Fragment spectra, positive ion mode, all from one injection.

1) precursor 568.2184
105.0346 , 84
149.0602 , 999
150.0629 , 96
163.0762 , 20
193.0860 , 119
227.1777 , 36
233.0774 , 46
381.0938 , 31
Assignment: C30H34NO10+; most likely C30H30O10 as [M+NH4]+. No structure assigned. Retention time: 6.7 min.
Peaks:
- 105.0346 C7H5O+
- 149.0602 C9H9O2+
- 193.0860 C11H13O3+
Possible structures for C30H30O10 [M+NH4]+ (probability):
- O=C(OCCOCCOC(=O)c1ccccc1C(=O)OCCOCCOC(=O)c1ccccc1)c1ccccc1 (in silico): 19%
- none of these: 81%

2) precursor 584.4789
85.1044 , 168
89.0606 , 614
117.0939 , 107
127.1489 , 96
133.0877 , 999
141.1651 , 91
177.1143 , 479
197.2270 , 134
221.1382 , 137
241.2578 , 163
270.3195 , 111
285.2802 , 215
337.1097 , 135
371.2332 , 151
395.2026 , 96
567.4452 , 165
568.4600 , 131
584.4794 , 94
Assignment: Ion formula C30H66NO9+; adduct and structure open. Retention time: 8.1 min.
Peaks:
- 89.0606 C4H9O2+
- 127.1489 C9H19+
- 133.0877 C6H13O3+
- 141.1651 C10H21+
- 197.2270 C14H29+
- 221.1382 C10H21O5+
- 285.2802 C18H37O2+
- 567.4452 C30H63O9+
- 584.4794 C30H66NO9+ (precursor)

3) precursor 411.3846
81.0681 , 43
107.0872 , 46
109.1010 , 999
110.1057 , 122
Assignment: Ion formula C26H51O3+; adduct and structure open. Class: Fatty Acyls. Retention time: 9.3 min.
Peaks:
- 107.0872 C8H11+
- 109.1010 C8H13+

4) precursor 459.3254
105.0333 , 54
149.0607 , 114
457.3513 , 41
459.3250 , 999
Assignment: Ion formula C30H44NaO2+; adduct and structure open. This ion alone may not settle the call. Retention time: 9.0 min.
Peaks:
- 105.0333 C7H5O+
- 149.0607 C9H9O2+
- 459.3250 C30H44NaO2+ (precursor)

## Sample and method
Sample origin: Homo sapiens
Acquired on: maXis
Preparation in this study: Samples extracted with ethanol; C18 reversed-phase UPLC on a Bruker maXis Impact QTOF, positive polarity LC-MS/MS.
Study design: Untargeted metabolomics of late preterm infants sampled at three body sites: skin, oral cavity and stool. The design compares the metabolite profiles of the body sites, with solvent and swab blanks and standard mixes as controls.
Sample: material: oral cavity swab; method: C18 RP-UPLC maXis Impact positive mode; clinical group: healthy late preterm infant
MassIVE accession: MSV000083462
